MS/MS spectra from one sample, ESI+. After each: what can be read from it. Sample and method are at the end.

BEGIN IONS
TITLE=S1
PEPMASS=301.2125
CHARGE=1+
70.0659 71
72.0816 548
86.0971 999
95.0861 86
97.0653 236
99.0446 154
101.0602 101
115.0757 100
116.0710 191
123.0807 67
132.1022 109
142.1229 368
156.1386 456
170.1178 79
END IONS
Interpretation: Ion C15H29N2O4+, likely [M+H]+ of C15H28N2O4; structure open. RT 12.2 min.
Assigned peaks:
  70.0659: C4H8N+
  72.0816: C4H10N+
  86.0971: C5H12N+
  95.0861: C7H11+
  97.0653: C6H9O+
  99.0446: C5H7O2+
  101.0602: C5H9O2+
  115.0757: C6H11O2+
  116.0710: C5H10NO2+
  123.0807: C8H11O+
  132.1022: C6H14NO2+
  142.1229: C8H16NO+
  156.1386: C9H18NO+
  170.1178: C9H16NO2+
Candidates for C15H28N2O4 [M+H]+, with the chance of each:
  CCCC(=O)NC(C(=O)NC(C(=O)O)C(C)C)C(C)CC 5%
  CCCC(=O)NC(C(=O)NC(C(=O)O)C(C)CC)C(C)C 5%
  other 90%

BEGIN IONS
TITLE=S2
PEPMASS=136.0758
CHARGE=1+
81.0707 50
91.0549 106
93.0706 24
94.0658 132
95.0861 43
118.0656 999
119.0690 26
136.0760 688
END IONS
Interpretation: Ion formula C8H10NO+; adduct and structure open. RT 12.2 min.
Assigned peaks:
  81.0707: C6H9+ loss of C2HNO
  91.0549: C7H7+ loss of CH3NO
  94.0658: C6H8N+ loss of C2H2O
  118.0656: C8H8N+ loss of H2O
  136.0760: precursor

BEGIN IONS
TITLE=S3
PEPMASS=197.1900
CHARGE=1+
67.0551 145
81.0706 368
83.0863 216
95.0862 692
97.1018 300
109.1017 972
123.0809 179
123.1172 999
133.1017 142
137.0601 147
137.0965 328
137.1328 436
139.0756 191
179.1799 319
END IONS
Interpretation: Ion C13H25O+, likely [M+H]+ of C13H24O; structure open. RT 12.3 min.
Assigned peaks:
  67.0551: C5H7+
  81.0706: C6H9+
  83.0863: C6H11+
  95.0862: C7H11+
  97.1018: C7H13+
  109.1017: C8H13+ loss of C5H12O
  123.1172: C9H15+ loss of C4H10O
  137.1328: C10H17+ loss of C3H8O
  179.1799: C13H23+ loss of H2O
Candidates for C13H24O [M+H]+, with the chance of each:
  4-(2,6,6-Trimethyl-1-cyclohexenyl)-2-butanol, CC1=C(CCC(C)O)C(C)(C)CCC1 10%
  2,6-dimethyl-2-(4-methylpent-4-enyl)oxane, C=C(C)CCCC1(C)CCCC(C)O1 6%
  other 84%

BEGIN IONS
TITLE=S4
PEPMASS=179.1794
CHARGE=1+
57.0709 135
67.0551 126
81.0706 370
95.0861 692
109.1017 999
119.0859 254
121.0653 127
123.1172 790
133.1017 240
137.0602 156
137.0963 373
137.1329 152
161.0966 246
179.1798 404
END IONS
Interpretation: Ion formula C13H23+; adduct and structure open. RT 12.3 min.
Assigned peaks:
  57.0709: C4H9+
  67.0551: C5H7+
  81.0706: C6H9+ loss of C7H14
  95.0861: C7H11+ loss of C6H12
  109.1017: C8H13+ loss of C5H10
  123.1172: C9H15+ loss of C4H8
  137.1329: C10H17+ loss of C3H6
  179.1798: precursor

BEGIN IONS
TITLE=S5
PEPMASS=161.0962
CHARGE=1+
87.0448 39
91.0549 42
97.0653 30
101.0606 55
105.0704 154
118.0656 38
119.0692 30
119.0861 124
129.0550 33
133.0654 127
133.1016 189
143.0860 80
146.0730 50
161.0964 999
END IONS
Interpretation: Ion formula C11H13O+; adduct and structure open. RT 12.3 min.
Assigned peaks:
  91.0549: C7H7+ loss of C4H6O
  97.0653: C6H9O+ loss of C5H4
  105.0704: C8H9+ loss of C3H4O
  119.0861: C9H11+ loss of C2H2O
  133.0654: C9H9O+ loss of C2H4
  133.1016: C10H13+ loss of CO
  143.0860: C11H11+ loss of H2O
  146.0730: C10H10O+•
  161.0964: precursor

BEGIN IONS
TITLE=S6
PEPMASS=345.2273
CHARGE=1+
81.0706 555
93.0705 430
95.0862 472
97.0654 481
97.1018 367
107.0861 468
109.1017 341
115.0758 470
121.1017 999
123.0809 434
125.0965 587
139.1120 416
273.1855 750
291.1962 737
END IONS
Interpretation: Ion C18H33O6+, likely [M+H]+ of C18H32O6; structure open. RT 12.3 min.
Assigned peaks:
  81.0706: C6H9+
  93.0705: C7H9+
  95.0862: C7H11+
  97.0654: C6H9O+
  97.1018: C7H13+
  107.0861: C8H11+
  109.1017: C8H13+
  115.0758: C6H11O2+
  121.1017: C9H13+
  123.0809: C8H11O+
  125.0965: C8H13O+
  139.1120: C9H15O+
  273.1855: C18H25O2+ loss of H8O4
  291.1962: C18H27O3+ loss of 3 H2O
Candidates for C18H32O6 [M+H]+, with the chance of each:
  delta14-9-PhytoF, CCC(O)C=CC(O)C1CC(O)C(CCCCCCCC(=O)O)O1 13%
  FA 18:2+4O, CCC(O)C1CC(O)C(C=CC(O)CCCCCCCC(=O)O)O1 8%
  delta10-13-PhytoF, CCC1OC(C(O)C=CC(O)CCCCCCCC(=O)O)CC1O 6%
  delta14-10-PhytoF, CCC(O)C=CC1OC(C(O)CCCCCCCC(=O)O)CC1O 4%
  other 69%

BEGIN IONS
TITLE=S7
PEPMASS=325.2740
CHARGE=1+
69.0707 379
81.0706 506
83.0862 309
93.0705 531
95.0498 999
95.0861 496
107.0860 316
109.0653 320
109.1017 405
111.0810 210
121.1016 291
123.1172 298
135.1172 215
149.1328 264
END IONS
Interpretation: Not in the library, but it fragments like Chaulmoogric Acid (O=C(O)CCCCCCCCCCCCC1C=CCC1) offset by +44.0262 = +C2H4O. So [M+H]+ of C20H36O3. The scaffold is a hypothesis. RT 12.3 min.
Assigned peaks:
  69.0707: C5H9+
  81.0706: C6H9+
  83.0862: C6H11+
  93.0705: C7H9+
  95.0498: C6H7O+
  95.0861: C7H11+
  107.0860: C8H11+
  109.0653: C7H9O+
  109.1017: C8H13+
  111.0810: C7H11O+
  121.1016: C9H13+
  123.1172: C9H15+
  135.1172: C10H15+
  149.1328: C11H17+

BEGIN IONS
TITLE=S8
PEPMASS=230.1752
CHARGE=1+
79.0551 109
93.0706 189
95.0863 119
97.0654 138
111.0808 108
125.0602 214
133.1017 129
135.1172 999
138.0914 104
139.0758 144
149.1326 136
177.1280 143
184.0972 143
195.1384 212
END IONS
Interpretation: Ion C12H24NO3+, likely [M+NH4]+ of C12H20O3; structure open. RT 12.4 min.
Assigned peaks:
  79.0551: C6H7+
  93.0706: C7H9+
  95.0863: C7H11+
  97.0654: C6H9O+
  111.0808: C7H11O+
  125.0602: C7H9O2+
  133.1017: C10H13+ loss of C2H11NO3
  135.1172: C10H15+ loss of C2H9NO3
  149.1326: C11H17+ loss of CH7NO3
  177.1280: C12H17O+ loss of 2 H2O + NH3
  195.1384: C12H19O2+ loss of H2O + NH3
Candidates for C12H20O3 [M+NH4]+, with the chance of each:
  Dihydrojasmonic Acid, CCCCCC1C(=O)CCC1CC(=O)O 33%
  other 67%

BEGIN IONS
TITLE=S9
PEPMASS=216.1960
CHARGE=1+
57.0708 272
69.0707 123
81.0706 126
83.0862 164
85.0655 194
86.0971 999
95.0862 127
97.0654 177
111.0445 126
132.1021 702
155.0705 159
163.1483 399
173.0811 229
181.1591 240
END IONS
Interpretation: Ion formula C12H26NO2+; adduct and structure open. RT 12.3 min.
Assigned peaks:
  57.0708: C4H9+
  69.0707: C5H9+
  81.0706: C6H9+
  83.0862: C6H11+
  85.0655: C5H9O+
  86.0971: C5H12N+
  95.0862: C7H11+
  97.0654: C6H9O+
  132.1021: C6H14NO2+ loss of C6H12
  163.1483: C12H19+ loss of 2 H2O + NH3
  181.1591: C12H21O+ loss of H2O + NH3

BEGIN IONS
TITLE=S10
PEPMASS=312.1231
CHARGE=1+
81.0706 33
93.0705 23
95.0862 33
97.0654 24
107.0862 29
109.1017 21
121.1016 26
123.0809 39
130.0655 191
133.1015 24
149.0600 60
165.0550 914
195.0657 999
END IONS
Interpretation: Ion formula C18H18NO4+; adduct and structure open. RT 12.2 min.
Assigned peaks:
  130.0655: C9H8N+
  149.0600: C9H9O2+
  165.0550: C9H9O3+
  195.0657: C10H11O4+

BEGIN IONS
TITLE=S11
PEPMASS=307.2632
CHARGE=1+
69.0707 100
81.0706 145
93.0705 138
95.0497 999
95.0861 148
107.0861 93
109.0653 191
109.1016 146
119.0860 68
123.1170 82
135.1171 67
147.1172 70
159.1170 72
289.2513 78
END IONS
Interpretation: Ion formula C20H35O2+; adduct and structure open. RT 12.3 min.
Assigned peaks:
  69.0707: C5H9+
  81.0706: C6H9+
  93.0705: C7H9+
  95.0497: C6H7O+
  95.0861: C7H11+
  107.0861: C8H11+
  109.0653: C7H9O+
  109.1016: C8H13+
  119.0860: C9H11+
  123.1170: C9H15+
  135.1171: C10H15+
  147.1172: C11H15+
  159.1170: C12H15+

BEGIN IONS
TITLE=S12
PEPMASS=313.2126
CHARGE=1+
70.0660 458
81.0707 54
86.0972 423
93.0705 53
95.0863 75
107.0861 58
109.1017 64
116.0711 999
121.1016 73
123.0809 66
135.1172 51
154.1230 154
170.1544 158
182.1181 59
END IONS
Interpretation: Ion C16H29N2O4+, likely [M+H]+ of C16H28N2O4; structure open. RT 12.3 min.
Assigned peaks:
  70.0660: C4H8N+
  81.0707: C6H9+
  86.0972: C5H12N+
  93.0705: C7H9+
  95.0863: C7H11+
  107.0861: C8H11+
  109.1017: C8H13+
  116.0711: C5H10NO2+
  121.1016: C9H13+
  123.0809: C8H11O+
  135.1172: C10H15+
  154.1230: C9H16NO+
  170.1544: C10H20NO+
  182.1181: C10H16NO2+

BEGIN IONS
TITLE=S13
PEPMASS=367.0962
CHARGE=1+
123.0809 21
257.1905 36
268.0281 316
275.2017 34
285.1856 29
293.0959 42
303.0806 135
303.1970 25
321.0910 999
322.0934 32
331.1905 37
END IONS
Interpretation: Ion C16H19N2O6S+, likely [M+H]+ of C16H18N2O6S; structure open. Likely class: Carboxylic acids and derivatives. RT 12.2 min.
Assigned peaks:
  268.0281: C11H10NO5S+ loss of C5H9NO
  293.0959: C14H17N2O3S+ loss of C2H2O3
  303.0806: C15H15N2O3S+ loss of CH2O2 + H2O
  321.0910: C15H17N2O4S+ loss of CH2O2

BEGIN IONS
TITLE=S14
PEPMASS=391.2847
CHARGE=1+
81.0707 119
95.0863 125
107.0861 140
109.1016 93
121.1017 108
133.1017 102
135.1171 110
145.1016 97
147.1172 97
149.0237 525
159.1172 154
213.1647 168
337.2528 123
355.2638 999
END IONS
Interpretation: Ion C24H39O4+, likely [M+H]+ of C24H38O4; structure open. Likely class: Steroids and steroid derivatives. RT 12.3 min.
Assigned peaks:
  81.0707: C6H9+
  95.0863: C7H11+
  107.0861: C8H11+
  109.1016: C8H13+
  121.1017: C9H13+
  133.1017: C10H13+
  135.1171: C10H15+
  145.1016: C11H13+
  147.1172: C11H15+
  149.0237: C8H5O3+
  159.1172: C12H15+
  213.1647: C16H21+
  337.2528: C24H33O+ loss of 3 H2O
  355.2638: C24H35O2+ loss of 2 H2O
Candidates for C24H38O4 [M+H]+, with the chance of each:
  CC(CCC(=O)O)C1CCC2C3CC(=O)C4CC(O)CCC4(C)C3CCC12C 9%
  3beta,7beta-Dihydroxychol-5-en-24-oic Acid, CC(CCC(=O)O)C1CCC2C3C(O)C=C4CC(O)CCC4(C)C3CCC12C 5%
  other 86%

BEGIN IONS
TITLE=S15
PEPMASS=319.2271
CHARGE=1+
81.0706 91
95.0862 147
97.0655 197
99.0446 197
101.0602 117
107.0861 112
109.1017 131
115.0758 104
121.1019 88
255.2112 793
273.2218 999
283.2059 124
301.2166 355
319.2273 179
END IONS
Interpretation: Ion C20H31O3+, likely [M+H]+ of C20H30O3; structure open. Likely class: Prenol lipids. RT 12.2 min.
Assigned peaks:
  81.0706: C6H9+
  95.0862: C7H11+
  97.0655: C6H9O+
  99.0446: C5H7O2+
  101.0602: C5H9O2+
  107.0861: C8H11+
  109.1017: C8H13+
  115.0758: C6H11O2+
  121.1019: C9H13+
  255.2112: C19H27+ loss of CH2O2 + H2O
  273.2218: C19H29O+ loss of CH2O2
  283.2059: C20H27O+ loss of 2 H2O
  301.2166: C20H29O2+ loss of H2O
  319.2273: precursor
Candidates, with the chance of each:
  Isosteviol, CC12CCC3C(CCC4C(C)(C(=O)O)CCCC34C)(CC1=O)C2 as [M+H]+ 12%
  Steviol, C=C1CC23CCC4C(C)(C(=O)O)CCCC4(C)C2CCC1(O)C3 as [M+H]+ 9%
  C=C1CCC2C(C)(C(=O)O)CCCC2(C)C1CCC(=CCO)CO as [M+H-H2O]+ 7%
  CC(C)C1=CC2(O)CCC3C(C)(C)CCCC34C(=O)OC24CC1 as [M+H]+ 5%
  other 67%

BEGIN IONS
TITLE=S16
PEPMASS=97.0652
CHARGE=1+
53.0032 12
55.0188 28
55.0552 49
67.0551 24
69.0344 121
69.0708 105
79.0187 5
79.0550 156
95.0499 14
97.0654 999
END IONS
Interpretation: Ion formula C6H9O+; adduct and structure open. RT 12.3 min.
Assigned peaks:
  53.0032: C3HO+ loss of C3H8
  55.0188: C3H3O+ loss of C3H6
  55.0552: C4H7+ loss of C2H2O
  67.0551: C5H7+ loss of CH2O
  69.0344: C4H5O+ loss of C2H4
  69.0708: C5H9+ loss of CO
  79.0550: C6H7+ loss of H2O
  97.0654: precursor

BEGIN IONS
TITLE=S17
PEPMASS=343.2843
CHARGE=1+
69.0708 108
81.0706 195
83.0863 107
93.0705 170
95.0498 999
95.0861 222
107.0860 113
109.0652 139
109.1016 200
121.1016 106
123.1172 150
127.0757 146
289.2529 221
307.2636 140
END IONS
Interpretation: Ion C20H39O4+, likely [M+H]+ of C20H38O4; structure open. RT 12.3 min.
Assigned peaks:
  69.0708: C5H9+
  81.0706: C6H9+
  83.0863: C6H11+
  93.0705: C7H9+
  95.0498: C6H7O+
  95.0861: C7H11+
  107.0860: C8H11+
  109.0652: C7H9O+
  109.1016: C8H13+
  121.1016: C9H13+
  123.1172: C9H15+
  127.0757: C7H11O2+
  289.2529: C20H33O+ loss of 3 H2O
  307.2636: C20H35O2+ loss of 2 H2O

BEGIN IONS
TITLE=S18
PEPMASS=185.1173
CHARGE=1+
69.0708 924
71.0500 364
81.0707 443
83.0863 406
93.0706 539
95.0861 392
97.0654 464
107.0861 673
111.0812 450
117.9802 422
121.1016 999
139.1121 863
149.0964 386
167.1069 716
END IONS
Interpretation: Ion C10H17O3+, likely [M+H]+ of C10H16O3; structure open. RT 12.2 min.
Assigned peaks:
  69.0708: C5H9+
  71.0500: C4H7O+
  81.0707: C6H9+
  83.0863: C6H11+
  93.0706: C7H9+ loss of C3H8O3
  95.0861: C7H11+ loss of C3H6O3
  97.0654: C6H9O+ loss of C4H8O2
  107.0861: C8H11+ loss of C2H6O3
  111.0812: C7H11O+ loss of C3H6O2
  121.1016: C9H13+ loss of CH2O2 + H2O
  139.1121: C9H15O+ loss of CH2O2
  149.0964: C10H13O+ loss of 2 H2O
  167.1069: C10H15O2+ loss of H2O

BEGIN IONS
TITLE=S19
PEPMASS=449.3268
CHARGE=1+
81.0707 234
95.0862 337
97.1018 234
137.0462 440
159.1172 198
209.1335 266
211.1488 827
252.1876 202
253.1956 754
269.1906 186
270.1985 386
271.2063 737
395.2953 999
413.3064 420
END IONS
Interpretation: Ion formula C27H45O5+; adduct and structure open. Likely class: Steroids and steroid derivatives. RT 12.3 min.
Assigned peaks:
  81.0707: C6H9+
  95.0862: C7H11+
  97.1018: C7H13+
  159.1172: C12H15+
  209.1335: C16H17+
  211.1488: C16H19+
  270.1985: C19H26O+•
  271.2063: C19H27O+
  395.2953: C27H39O2+ loss of 3 H2O
  413.3064: C27H41O3+ loss of 2 H2O
Candidates, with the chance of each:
  CC(CCCC(C)C1C(O)CC2C3C(O)CC4CC(O)CCC4(C)C3CC(O)C21C)C(=O)O as [M+H-H2O]+ 15%
  7beta,12alpha-Dihydroxy-3-oxo-5beta-cholestan-26-oic acid, CC(CCCC(C)C1CCC2C3C(O)CC4CC(=O)CCC4(C)C3CC(O)C12C)C(=O)O as [M+H]+ 7%
  other 78%

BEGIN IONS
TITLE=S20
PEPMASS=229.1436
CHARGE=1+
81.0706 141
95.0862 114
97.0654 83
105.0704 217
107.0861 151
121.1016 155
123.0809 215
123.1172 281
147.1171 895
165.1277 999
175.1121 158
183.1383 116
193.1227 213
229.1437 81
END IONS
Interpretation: [M+H]+ of C12H20O4. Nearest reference: FA 12:2;O2; the fit is partial. Class: fatty acid. RT 12.2 min.
Assigned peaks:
  81.0706: C6H9+
  95.0862: C7H11+
  97.0654: C6H9O+
  105.0704: C8H9+
  107.0861: C8H11+
  121.1016: C9H13+
  123.0809: C8H11O+
  123.1172: C9H15+
  147.1171: C11H15+ loss of CH6O4
  165.1277: C11H17O+ loss of CH2O2 + H2O
  175.1121: C12H15O+ loss of 3 H2O
  183.1383: C11H19O2+ loss of CH2O2
  193.1227: C12H17O2+ loss of 2 H2O
  229.1437: precursor

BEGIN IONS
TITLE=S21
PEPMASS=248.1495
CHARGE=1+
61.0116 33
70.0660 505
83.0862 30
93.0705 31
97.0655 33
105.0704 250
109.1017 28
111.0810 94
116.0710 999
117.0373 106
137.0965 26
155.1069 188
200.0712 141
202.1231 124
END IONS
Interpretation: Ion formula C11H22NO5+; adduct and structure open. Likely class: Carboxylic acids and derivatives. RT 12.3 min.
Assigned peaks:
  70.0660: C4H8N+
  105.0704: C8H9+
  111.0810: C7H11O+
  116.0710: C5H10NO2+
  155.1069: C9H15O2+ loss of C2H7NO3

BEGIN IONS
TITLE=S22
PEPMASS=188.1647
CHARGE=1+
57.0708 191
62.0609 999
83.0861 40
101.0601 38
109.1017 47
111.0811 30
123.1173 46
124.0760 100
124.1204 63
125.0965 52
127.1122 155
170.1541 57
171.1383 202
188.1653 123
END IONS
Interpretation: Ion C10H22NO2+, likely [M+H]+ of C10H21NO2; structure open. RT 12.3 min.
Assigned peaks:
  57.0708: C4H9+
  62.0609: C2H8NO+
  83.0861: C6H11+
  109.1017: C8H13+ loss of C2H9NO2
  123.1173: C9H15+ loss of CH7NO2
  125.0965: C8H13O+ loss of C2H9NO
  127.1122: C8H15O+ loss of C2H7NO
  170.1541: C10H20NO+ loss of H2O
  171.1383: C10H19O2+ loss of NH3
  188.1653: precursor
Candidates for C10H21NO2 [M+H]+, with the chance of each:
  NAE 8:0, CCCCCCCC(=O)NCCO 49%
  other 51%

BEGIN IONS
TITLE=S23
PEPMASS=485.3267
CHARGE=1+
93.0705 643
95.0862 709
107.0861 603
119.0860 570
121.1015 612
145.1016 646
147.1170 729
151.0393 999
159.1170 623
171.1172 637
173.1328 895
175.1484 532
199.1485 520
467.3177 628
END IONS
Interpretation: Best formula C30H44O5 as [M+H]+; not identified further. RT 12.2 min.
Assigned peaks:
  93.0705: C7H9+
  95.0862: C7H11+
  107.0861: C8H11+
  119.0860: C9H11+
  121.1015: C9H13+
  145.1016: C11H13+
  147.1170: C11H15+
  151.0393: C8H7O3+
  159.1170: C12H15+
  171.1172: C13H15+
  173.1328: C13H17+
  175.1484: C13H19+
  199.1485: C15H19+
  467.3177: C30H43O4+ loss of H2O

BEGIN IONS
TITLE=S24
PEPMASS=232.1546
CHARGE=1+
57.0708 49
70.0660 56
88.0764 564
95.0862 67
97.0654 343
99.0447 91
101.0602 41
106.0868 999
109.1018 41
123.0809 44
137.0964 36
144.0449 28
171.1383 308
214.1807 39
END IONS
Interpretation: Ion formula C11H22NO4+; adduct and structure open. RT 12.2 min.
Assigned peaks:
  57.0708: C4H9+
  95.0862: C7H11+
  97.0654: C6H9O+
  99.0447: C5H7O2+
  101.0602: C5H9O2+
  109.1018: C8H13+
  123.0809: C8H11O+
  171.1383: C10H19O2+ loss of CH3NO2

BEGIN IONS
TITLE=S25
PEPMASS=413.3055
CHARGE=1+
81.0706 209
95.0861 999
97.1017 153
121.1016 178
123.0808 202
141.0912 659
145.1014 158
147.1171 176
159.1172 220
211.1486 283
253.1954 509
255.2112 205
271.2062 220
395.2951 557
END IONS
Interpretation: Ion formula C27H41O3+; adduct and structure open. Likely class: Steroids and steroid derivatives. May be an in-source fragment. RT 12.3 min.
Assigned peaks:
  81.0706: C6H9+
  95.0861: C7H11+
  97.1017: C7H13+
  121.1016: C9H13+
  123.0808: C8H11O+
  141.0912: C8H13O2+
  145.1014: C11H13+
  147.1171: C11H15+
  159.1172: C12H15+
  211.1486: C16H19+
  253.1954: C19H25+
  255.2112: C19H27+
  271.2062: C19H27O+
  395.2951: C27H39O2+ loss of H2O

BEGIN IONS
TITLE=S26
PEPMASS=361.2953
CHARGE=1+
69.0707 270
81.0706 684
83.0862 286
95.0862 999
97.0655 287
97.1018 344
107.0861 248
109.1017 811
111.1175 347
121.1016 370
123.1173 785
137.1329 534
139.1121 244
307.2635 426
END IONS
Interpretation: Ion C20H41O5+, likely [M+H]+ of C20H40O5; structure open. RT 12.2 min.
Assigned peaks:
  69.0707: C5H9+
  81.0706: C6H9+
  83.0862: C6H11+
  95.0862: C7H11+
  97.0655: C6H9O+
  97.1018: C7H13+
  107.0861: C8H11+
  109.1017: C8H13+
  111.1175: C8H15+
  121.1016: C9H13+
  123.1173: C9H15+
  137.1329: C10H17+
  139.1121: C9H15O+
  307.2635: C20H35O2+ loss of 3 H2O
Candidates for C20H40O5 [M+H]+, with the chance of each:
  12,19,20-trihydroxyicosanoic acid, O=C(O)CCCCCCCCCCC(O)CCCCCCC(O)CO 6%
  O=C(O)CCCCCCCCCC(O)C(O)CCCCCCCCO (in silico) 5%
  other 89%

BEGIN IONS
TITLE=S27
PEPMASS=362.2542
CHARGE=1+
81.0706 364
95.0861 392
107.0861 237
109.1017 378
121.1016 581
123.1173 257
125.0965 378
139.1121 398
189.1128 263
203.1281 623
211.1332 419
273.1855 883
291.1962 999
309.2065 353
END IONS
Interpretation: Ion C18H36NO6+, likely [M+NH4]+ of C18H32O6; structure open. RT 12.2 min.
Assigned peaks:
  81.0706: C6H9+
  95.0861: C7H11+
  107.0861: C8H11+
  109.1017: C8H13+
  121.1016: C9H13+
  123.1173: C9H15+
  125.0965: C8H13O+
  139.1121: C9H15O+
  189.1128: C9H17O4+
  203.1281: C10H19O4+
  273.1855: C18H25O2+ loss of H11NO4
  291.1962: C18H27O3+ loss of H9NO3
  309.2065: C18H29O4+ loss of 2 H2O + NH3
Candidates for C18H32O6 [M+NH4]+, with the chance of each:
  delta14-10-PhytoF, CCC(O)C=CC1OC(C(O)CCCCCCCC(=O)O)CC1O 12%
  delta14-9-PhytoF, CCC(O)C=CC(O)C1CC(O)C(CCCCCCCC(=O)O)O1 7%
  FA 18:2+4O, CCC(O)C1CC(O)C(C=CC(O)CCCCCCCC(=O)O)O1 4%
  9-hydroxy-10-oxooctadecanedioic acid, O=C(O)CCCCCCCC(=O)C(O)CCCCCCCC(=O)O 3%
  other 74%

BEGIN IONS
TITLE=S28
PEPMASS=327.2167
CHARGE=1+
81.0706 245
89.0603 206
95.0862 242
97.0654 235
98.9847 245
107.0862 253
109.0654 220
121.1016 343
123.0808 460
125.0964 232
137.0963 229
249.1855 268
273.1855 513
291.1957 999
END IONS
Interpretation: Ion formula C18H31O5+; adduct and structure open. RT 12.2 min.
Assigned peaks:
  81.0706: C6H9+
  95.0862: C7H11+
  97.0654: C6H9O+
  107.0862: C8H11+
  109.0654: C7H9O+
  121.1016: C9H13+
  123.0808: C8H11O+
  125.0964: C8H13O+
  137.0963: C9H13O+
  249.1855: C16H25O2+ loss of C2H6O3
  273.1855: C18H25O2+ loss of 3 H2O
  291.1957: C18H27O3+ loss of 2 H2O

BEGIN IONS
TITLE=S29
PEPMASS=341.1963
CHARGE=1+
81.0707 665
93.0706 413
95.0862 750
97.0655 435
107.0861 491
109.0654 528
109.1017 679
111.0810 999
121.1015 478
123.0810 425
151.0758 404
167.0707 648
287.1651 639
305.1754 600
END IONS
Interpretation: Ion formula C18H29O6+; adduct and structure open. RT 12.2 min.
Assigned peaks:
  81.0707: C6H9+
  93.0706: C7H9+
  95.0862: C7H11+
  97.0655: C6H9O+
  107.0861: C8H11+
  109.0654: C7H9O+
  109.1017: C8H13+
  111.0810: C7H11O+
  121.1015: C9H13+
  123.0810: C8H11O+
  151.0758: C9H11O2+
  167.0707: C9H11O3+
  287.1651: C18H23O3+ loss of 3 H2O
  305.1754: C18H25O4+ loss of 2 H2O

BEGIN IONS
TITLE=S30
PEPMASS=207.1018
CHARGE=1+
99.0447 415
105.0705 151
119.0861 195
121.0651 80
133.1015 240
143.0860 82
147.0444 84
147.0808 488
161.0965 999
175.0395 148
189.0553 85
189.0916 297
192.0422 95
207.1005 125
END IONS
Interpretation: Ion formula C12H15O3+; adduct and structure open. RT 12.3 min.
Assigned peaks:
  99.0447: C5H7O2+
  105.0705: C8H9+
  119.0861: C9H11+ loss of C3H4O3
  121.0651: C8H9O+ loss of C4H6O2
  133.1015: C10H13+ loss of C2H2O3
  143.0860: C11H11+ loss of CH2O2 + H2O
  147.0444: C9H7O2+ loss of C3H8O
  147.0808: C10H11O+ loss of C2H4O2
  161.0965: C11H13O+ loss of CH2O2
  189.0916: C12H13O2+ loss of H2O
  207.1005: precursor

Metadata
Organism: Mus musculus
MS platform: Q-Exactive
Preparation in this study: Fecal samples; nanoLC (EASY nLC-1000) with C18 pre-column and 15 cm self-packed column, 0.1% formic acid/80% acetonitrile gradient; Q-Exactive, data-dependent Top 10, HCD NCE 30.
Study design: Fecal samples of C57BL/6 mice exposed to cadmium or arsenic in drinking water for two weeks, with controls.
Method: nanoLC Q-Exactive positive DDA
Strain: C57BL/6
Material: feces
Medium: drinking water
Time: 2 weeks exposure
Data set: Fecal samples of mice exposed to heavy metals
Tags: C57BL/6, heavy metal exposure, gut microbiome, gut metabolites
